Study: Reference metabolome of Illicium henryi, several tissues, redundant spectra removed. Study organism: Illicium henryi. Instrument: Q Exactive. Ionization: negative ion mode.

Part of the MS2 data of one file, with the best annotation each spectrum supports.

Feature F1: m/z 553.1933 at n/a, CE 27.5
73.0296	14 [C3H5O2-]
96.9600	33
123.0451	15 [C7H7O2-]
161.0246	25 [C9H5O3-]
191.0352	26 [C10H7O4-]
285.0781	14 [C16H13O5-]
328.0959	34 [C18H16O6-•]
343.1192	100 [C19H19O6-]
373.1291	12 [C20H21O7-]
391.1421	20
Interpretation: C26H33O13-; most likely C26H34O13 as [M-H]-. No structure assigned.

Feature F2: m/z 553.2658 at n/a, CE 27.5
57.0346	4 [C3H5O-]
59.0139	10 [C2H3O2-]
71.0139	3
113.0246	4 [C5H5O3-]
205.1597	15 [C14H21O-]
267.1603	39 [C15H23O4-]
313.1812	54 [C20H25O3-]
331.1918	100 [C20H27O4-]
345.2076	8 [C21H29O4-]
373.2025	15 [C22H29O5-]
Interpretation: Ion formula C28H41O11-; adduct and structure open.

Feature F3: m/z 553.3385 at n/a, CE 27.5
57.0345	1
59.0137	4 [C2H3O2-]
108.0216	2
125.0970	1
153.1284	4 [C10H17O-]
205.1597	5 [C14H21O-]
221.1548	4 [C14H21O2-]
249.1494	8 [C15H21O3-]
267.1600	100 [C15H23O4-]
268.1632	1
Interpretation: Ion C30H49O9-; neutral C30H50O9, RDBE 6; structure open.

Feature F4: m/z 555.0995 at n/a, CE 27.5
60.9931	18 [CHO3-]
65.0033	5 [C4HO-]
88.9880	100 [C2HO4-]
107.0140	8
125.0244	4
150.0324	5
151.0037	28
151.0403	7 [C8H7O3-]
285.0405	22 [C15H9O6-]
465.1042	20 [C21H21O12-]
Interpretation: Best ion formula, uncertain: C23H23O16-.

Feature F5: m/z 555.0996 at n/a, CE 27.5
60.9931	19 [CHO3-]
88.9882	100 [C2HO4-]
107.0140	7
119.0502	6 [C8H7O-]
151.0037	31
151.0399	5 [C8H7O3-]
271.0618	15 [C15H11O5-]
285.0409	12 [C15H9O6-]
433.1145	9 [C21H21O10-]
465.1041	16 [C21H21O12-]
Interpretation: Best ion formula, uncertain: C23H23O16-.

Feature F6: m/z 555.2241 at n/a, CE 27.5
109.0296	12 [C6H5O2-]
133.0296	11 [C8H5O2-]
149.0245	32 [C8H5O3-]
150.0323	96 [C8H6O3-•]
165.0557	44 [C9H9O3-]
195.0664	16 [C10H11O4-]
344.1270	15 [C19H20O6-•]
359.1506	24 [C20H23O6-]
507.2032	100 [C29H31O8-]
555.2242	11 [C30H35O10- precursor]
Interpretation: C30H35O10-; most likely C30H36O10 as [M-H]-. No structure assigned.

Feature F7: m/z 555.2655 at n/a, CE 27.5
59.0138	82 [C2H3O2-]
71.0138	39 [C3H3O2-]
83.0140	4 [C4H3O2-]
85.0293	9 [C4H5O2-]
89.0244	33 [C3H5O3-]
95.0137	2
101.0244	26 [C4H5O3-]
113.0245	12 [C5H5O3-]
119.0352	11 [C4H7O4-]
555.2662	100 [C24H43O14- precursor]
Interpretation: Ion formula C24H43O14-; adduct and structure open.

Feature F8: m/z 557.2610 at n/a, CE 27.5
59.0138	100 [C2H3O2-]
71.0138	29 [C3H3O2-]
73.0294	57 [C3H5O2-]
83.0139	11 [C4H3O2-]
101.0245	31 [C4H5O3-]
115.0402	53 [C5H7O3-]
175.1490	8 [C13H19-]
273.1883	8
291.1971	78 [C18H27O3-]
513.2714	49 [C26H41O10-]
Interpretation: Ion formula C27H41O12-; adduct and structure open.

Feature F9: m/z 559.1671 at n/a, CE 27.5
72.9932	23 [C2HO3-]
96.9601	67
115.0766	87 [C6H11O2-]
129.0558	58 [C6H9O3-]
135.0453	29 [C8H7O2-]
143.0716	34 [C7H11O3-]
179.0351	25 [C9H7O4-]
191.0562	48 [C7H11O6-]
205.0720	100 [C8H13O6-]
353.0884	27 [C16H17O9-]
Interpretation: Ion formula C24H31O15-; adduct and structure open.

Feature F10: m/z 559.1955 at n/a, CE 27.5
59.0140	23 [C2H3O2-]
71.0140	19 [C3H3O2-]
89.0248	7 [C3H5O3-]
92.1012	16
115.0047	5 [C4H3O4-]
121.0294	6 [C7H5O2-]
165.0560	9 [C9H9O3-]
361.1656	36 [C20H25O6-]
523.2191	100 [C26H35O11-]
559.1979	20 [C26H36ClO11- precursor]
Interpretation: C26H36ClO11-; most likely C26H36O11 as [M+Cl]-. No structure assigned.
Structure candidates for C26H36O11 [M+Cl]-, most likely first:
- Secoisolariciresinol monoglucoside, COc1cc(CC(CO)C(COC2OC(CO)C(O)C(O)C2O)Cc2ccc(O)c(OC)c2)ccc1O, p=25%
- COc1cc(CCC(CC(O)CCc2ccc(O)c(O)c2)OC2OC(CO)C(O)C(O)C2O)ccc1O, p=7%
- COc1cc(C(CCO)C(CCOC2OC(CO)C(O)C(O)C2O)c2ccc(O)c(OC)c2)ccc1O, p=4%
- none of these, p=64%

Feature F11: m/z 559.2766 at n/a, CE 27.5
59.0139	100 [C2H3O2-]
61.9884	19
71.0138	32 [C3H3O2-]
73.0294	49 [C3H5O2-]
83.0141	11 [C4H3O2-]
101.0242	29 [C4H5O3-]
113.0245	10 [C5H5O3-]
115.0402	42 [C5H7O3-]
293.2126	64 [C18H29O3-]
515.2871	54 [C26H43O10-]
Interpretation: Ion formula C27H43O12-; adduct and structure open.

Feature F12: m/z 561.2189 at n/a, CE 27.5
59.0138	100 [C2H3O2-]
71.0137	30 [C3H3O2-]
85.0294	13 [C4H5O2-]
89.0243	17 [C3H5O3-]
101.0242	16 [C4H5O3-]
103.0400	13 [C4H7O3-]
125.0243	18 [C6H5O3-]
163.0400	30 [C9H7O3-]
163.0608	15 [C6H11O5-]
178.0633	23 [C10H10O3-•]
Interpretation: Ion formula C25H37O14-; adduct and structure open.

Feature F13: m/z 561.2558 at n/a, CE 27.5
59.0138	100 [C2H3O2-]
71.0138	53 [C3H3O2-]
85.0294	10 [C4H5O2-]
89.0244	79 [C3H5O3-]
96.9600	36
101.0245	31 [C4H5O3-]
113.0244	8 [C5H5O3-]
131.0350	56 [C5H7O4-]
149.0456	48 [C5H9O5-]
191.0563	31 [C7H11O6-]
Interpretation: Ion formula C26H41O13-; adduct and structure open.

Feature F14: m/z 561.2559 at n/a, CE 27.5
59.0139	100 [C2H3O2-]
71.0138	43 [C3H3O2-]
85.0295	9 [C4H5O2-]
89.0244	70 [C3H5O3-]
96.9599	9
99.0087	7 [C4H3O3-]
101.0244	29 [C4H5O3-]
131.0350	57 [C5H7O4-]
149.0457	46 [C5H9O5-]
191.0564	31 [C7H11O6-]
Interpretation: Ion formula C26H41O13-; adduct and structure open.

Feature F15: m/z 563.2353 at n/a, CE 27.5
59.0138	96 [C2H3O2-]
71.0138	51 [C3H3O2-]
85.0295	11 [C4H5O2-]
89.0244	100 [C3H5O3-]
101.0244	38 [C4H5O3-]
113.0245	11 [C5H5O3-]
131.0350	82 [C5H7O4-]
149.0457	82 [C5H9O5-]
191.0563	45 [C7H11O6-]
311.0981	11 [C11H19O10-]
Interpretation: C25H39O14-; most likely C24H38O12 as [M+HCOO]-. No structure assigned.
Structure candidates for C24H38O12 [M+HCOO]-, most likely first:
- CC(=O)C=CC12OC1(C)CC(OC1OC(COC3OCC(O)(CO)C3O)C(O)C(O)C1O)CC2(C)C, p=19%
- none of these, p=81%

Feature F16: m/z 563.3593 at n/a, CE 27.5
59.0139	100 [C2H3O2-]
220.1469	2
231.8026	2
235.1713	3
Interpretation: Ion formula C32H51O8-; adduct and structure open.

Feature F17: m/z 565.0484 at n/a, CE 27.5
78.9591	100 [O3P-]
96.9600	11
96.9696	38 [H2O4P-]
111.0201	11 [C4H3N2O2-]
158.9256	18
211.0016	4 [C5H8O7P-]
241.0123	9 [C6H10O8P-]
272.9576	5 [C5H7O9P2-]
323.0291	41 [C9H12N2O9P-]
565.0487	17 [C15H23N2O17P2- precursor]
Interpretation: Uridine diphosphate glucose, C15H24N2O17P2, [M-H]-, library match (level 2). SMILES O=c1ccn(C2OC(COP(=O)(O)OP(=O)(O)OC3OC(CO)C(O)C(O)C3O)C(O)C2O)c(=O)[nH]1 No standard was run, so an isomer is possible. (Pyrimidine nucleotides)

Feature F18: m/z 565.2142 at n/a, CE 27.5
59.0138	75 [C2H3O2-]
71.0138	32 [C3H3O2-]
89.0244	34 [C3H5O3-]
101.0245	16 [C4H5O3-]
113.0245	15 [C5H5O3-]
179.1079	57 [C11H15O2-]
223.0978	100 [C12H15O4-]
385.1510	18 [C18H25O9-]
403.1613	65 [C18H27O10-]
565.2155	15 [C24H37O15- precursor]
Interpretation: C24H37O15-; most likely C24H38O15 as [M-H]-. No structure assigned.

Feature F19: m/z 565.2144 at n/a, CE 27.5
59.0139	49 [C2H3O2-]
71.0138	27 [C3H3O2-]
89.0244	21 [C3H5O3-]
101.0244	11 [C4H5O3-]
113.0242	9 [C5H5O3-]
161.0971	11 [C11H13O-]
179.1078	45 [C11H15O2-]
223.0978	100 [C12H15O4-]
385.1513	18 [C18H25O9-]
403.1617	60 [C18H27O10-]
Interpretation: Ion formula C24H37O15-; adduct and structure open.

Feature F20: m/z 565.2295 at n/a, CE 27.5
137.0245	16 [C7H5O3-]
138.0323	7
177.0557	8 [C10H9O3-]
206.0587	13 [C11H10O4-•]
220.0737	9
311.0932	9 [C18H15O5-]
341.1397	12 [C20H21O5-]
373.1299	47 [C20H21O7-]
388.1534	49 [C21H24O7-•]
403.1768	100 [C22H27O7-]
Interpretation: C28H37O12-; most likely C28H38O12 as [M-H]-. No structure assigned.

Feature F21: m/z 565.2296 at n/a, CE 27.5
59.0138	100 [C2H3O2-]
71.0138	3
101.0245	3
269.0815	3
311.0937	2
314.1162	3
329.1401	8 [C19H21O5-]
341.1391	5 [C20H21O5-]
373.2235	2
505.2645	2
Interpretation: Ion formula C28H37O12-; adduct and structure open. Class: 2-arylbenzofuran flavonoids.

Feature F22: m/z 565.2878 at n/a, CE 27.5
59.0139	89 [C2H3O2-]
71.0139	57 [C3H3O2-]
73.0295	20 [C3H5O2-]
85.0296	31 [C4H5O2-]
101.0245	54 [C4H5O3-]
113.0245	24 [C5H5O3-]
131.0352	19 [C5H7O4-]
161.0458	23 [C6H9O5-]
373.2236	100 [C19H33O7-]
505.2660	40 [C24H41O11-]
Interpretation: C26H45O13-; most likely C24H42O11 as [M+CH3COO]-. No structure assigned.

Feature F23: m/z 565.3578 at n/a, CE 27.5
59.0137	100 [C2H3O2-]
71.0137	30 [C3H3O2-]
85.0294	12 [C4H5O2-]
89.0242	31 [C3H5O3-]
101.0242	20 [C4H5O3-]
113.0242	14 [C5H5O3-]
119.0348	15 [C4H7O4-]
179.0560	8 [C6H11O6-]
343.2856	10 [C20H39O4-]
505.3394	41 [C26H49O9-]
Interpretation: Ion formula C28H53O11-; adduct and structure open.

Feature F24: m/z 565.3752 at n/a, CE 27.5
57.0345	6 [C3H5O-]
59.0138	100 [C2H3O2-]
61.9883	5
127.0764	4 [C7H11O2-]
163.1128	4 [C11H15O-]
209.1549	6 [C13H21O2-]
233.1551	9 [C15H21O2-]
251.1660	4
253.1808	6 [C15H25O3-]
505.3541	4 [C30H49O6-]
Interpretation: Best ion formula, uncertain: C32H53O8-.

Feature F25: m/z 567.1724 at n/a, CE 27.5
67.0553	15 [C5H7-]
69.0345	34 [C4H5O-]
111.0453	90 [C6H7O2-]
113.0246	16 [C5H5O3-]
133.0297	21 [C8H5O2-]
161.0246	100 [C9H5O3-]
179.0352	13 [C9H7O4-]
181.0870	38 [C10H13O3-]
225.0771	88 [C11H13O5-]
341.0877	33 [C15H17O9-]
Interpretation: Ion formula C26H31O14-; adduct and structure open.

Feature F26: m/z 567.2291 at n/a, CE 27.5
59.0137	57 [C2H3O2-]
71.0137	24 [C3H3O2-]
89.0243	26 [C3H5O3-]
101.0244	11 [C4H5O3-]
113.0244	12 [C5H5O3-]
163.1132	12 [C11H15O-]
181.1234	43 [C11H17O2-]
225.1132	100 [C12H17O4-]
405.1766	80 [C18H29O10-]
567.2293	15 [C24H39O15- precursor]
Interpretation: Ion formula C24H39O15-; adduct and structure open.

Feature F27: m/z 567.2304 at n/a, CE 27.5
59.0139	50 [C2H3O2-]
71.0138	19 [C3H3O2-]
89.0244	21 [C3H5O3-]
101.0247	10 [C4H5O3-]
113.0247	11 [C5H5O3-]
163.1132	10 [C11H15O-]
181.1237	42 [C11H17O2-]
225.1137	100 [C12H17O4-]
405.1772	76 [C18H29O10-]
567.2303	13 [C24H39O15- precursor]
Interpretation: C24H39O15-; most likely C24H40O15 as [M-H]-. No structure assigned.

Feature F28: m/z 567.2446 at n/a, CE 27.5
59.0139	100 [C2H3O2-]
71.0138	56 [C3H3O2-]
73.0295	17 [C3H5O2-]
85.0295	37 [C4H5O2-]
101.0244	46 [C4H5O3-]
113.0245	25 [C5H5O3-]
161.0457	23 [C6H9O5-]
213.1289	22 [C15H17O-]
375.1817	76 [C21H27O6-]
507.2251	18 [C26H35O10-]
Interpretation: Ion formula C28H39O12-; adduct and structure open.

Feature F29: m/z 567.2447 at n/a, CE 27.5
59.0139	24 [C2H3O2-]
71.0138	14 [C3H3O2-]
101.0244	10 [C4H5O3-]
121.0294	14 [C7H5O2-]
122.0374	14 [C7H6O2-•]
149.0609	11 [C9H9O2-]
330.1480	15 [C19H22O5-•]
345.1714	51 [C20H25O5-]
345.2640	12
507.2242	100 [C26H35O10-]
Interpretation: Ion formula C28H39O12-; adduct and structure open.

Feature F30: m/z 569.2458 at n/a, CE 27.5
59.0138	100 [C2H3O2-]
71.0138	48 [C3H3O2-]
73.0294	17 [C3H5O2-]
85.0296	28 [C4H5O2-]
101.0245	39 [C4H5O3-]
113.0245	21 [C5H5O3-]
131.0350	23 [C5H7O4-]
161.0456	23 [C6H9O5-]
377.1822	75 [C17H29O9-]
509.2237	17 [C22H37O13-]
Interpretation: Best ion formula, uncertain: C24H41O15-.

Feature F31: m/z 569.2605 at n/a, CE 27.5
59.0139	100 [C2H3O2-]
71.0138	41 [C3H3O2-]
73.0295	17 [C3H5O2-]
85.0296	19 [C4H5O2-]
89.0245	32 [C3H5O3-]
101.0243	32 [C4H5O3-]
131.0351	23 [C5H7O4-]
149.0457	16 [C5H9O5-]
283.1560	22 [C15H23O5-]
377.1982	24 [C21H29O6-]
Interpretation: Ion formula C28H41O12-; adduct and structure open.

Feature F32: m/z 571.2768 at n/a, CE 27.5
59.0139	100 [C2H3O2-]
71.0138	62 [C3H3O2-]
85.0295	32 [C4H5O2-]
89.0244	20 [C3H5O3-]
101.0244	47 [C4H5O3-]
113.0245	28 [C5H5O3-]
131.0350	27 [C5H7O4-]
161.0456	31 [C6H9O5-]
379.2131	80 [C21H31O6-]
511.2559	31 [C26H39O10-]
Interpretation: Ion formula C28H43O12-; adduct and structure open.

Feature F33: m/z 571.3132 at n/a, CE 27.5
59.0138	43 [C2H3O2-]
61.9884	2
83.0503	5 [C5H7O-]
163.1129	4
165.0920	1
165.1287	3
171.1031	4
191.1083	2
209.1185	100 [C12H17O3-]
227.1292	8 [C12H19O4-]
Interpretation: Ion formula C29H47O11-; adduct and structure open.

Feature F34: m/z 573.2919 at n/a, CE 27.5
59.0138	100 [C2H3O2-]
71.0138	62 [C3H3O2-]
73.0294	24 [C3H5O2-]
85.0294	34 [C4H5O2-]
101.0244	51 [C4H5O3-]
113.0243	27 [C5H5O3-]
131.0349	32 [C5H7O4-]
161.0455	21 [C6H9O5-]
381.2285	80 [C21H33O6-]
513.2706	43 [C26H41O10-]
Interpretation: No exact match. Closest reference: a known compound, CC1(C)C2CC=C(COC3OC(COC4OCC(O)(CO)C4O)C(O)C(O)C3O)C1C2 ([M+CH3COO]- 505.2291), shifted by +68.0626 (+C5H8). Ion C28H45O12-, neutral C26H42O10. The scaffold is a hypothesis.

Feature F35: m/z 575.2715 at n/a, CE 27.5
59.0139	61 [C2H3O2-]
71.0138	31 [C3H3O2-]
73.0296	6 [C3H5O2-]
83.0138	4 [C4H3O2-]
85.0296	13 [C4H5O2-]
89.0244	22 [C3H5O3-]
101.0244	23 [C4H5O3-]
113.0245	11 [C5H5O3-]
119.0349	8 [C4H7O4-]
413.2187	100 [C21H33O8-]
Interpretation: Ion formula C27H43O13-; adduct and structure open. Class: Prenol lipids.

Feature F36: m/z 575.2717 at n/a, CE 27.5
59.0139	46 [C2H3O2-]
71.0139	37 [C3H3O2-]
73.0294	7 [C3H5O2-]
83.0140	8 [C4H3O2-]
85.0296	18 [C4H5O2-]
89.0245	16 [C3H5O3-]
101.0245	27 [C4H5O3-]
113.0246	16 [C5H5O3-]
119.0351	7 [C4H7O4-]
575.2719	100 [C27H43O13- precursor]
Interpretation: C27H43O13-; most likely C27H44O13 as [M-H]-. No structure assigned.

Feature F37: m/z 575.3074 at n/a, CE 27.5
59.0139	100 [C2H3O2-]
71.0139	83 [C3H3O2-]
73.0296	28 [C3H5O2-]
85.0295	41 [C4H5O2-]
89.0246	21 [C3H5O3-]
101.0244	56 [C4H5O3-]
113.0245	34 [C5H5O3-]
161.0457	31 [C6H9O5-]
383.2442	73 [C21H35O6-]
515.2872	92
Interpretation: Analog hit: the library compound | CC1OC(OCC2OC(OCC3CCC4CC3C4(C)C)C(O)C(O)C2O)C(O)C(O)C1O | [M+HCOO]- | delta +68.0626 | +C5H8. Formula C27H46O10, [M+HCOO]-. Treat the relationship as a lead only.

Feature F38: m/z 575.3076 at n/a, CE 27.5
59.0139	100 [C2H3O2-]
71.0138	60 [C3H3O2-]
85.0295	32 [C4H5O2-]
89.0245	21 [C3H5O3-]
101.0244	49 [C4H5O3-]
113.0245	29 [C5H5O3-]
131.0350	30 [C5H7O4-]
161.0457	24 [C6H9O5-]
383.2445	82 [C21H35O6-]
515.2866	46 [C26H43O10-]
Interpretation: Ion formula C28H47O12-; adduct and structure open. Class: Prenol lipids.
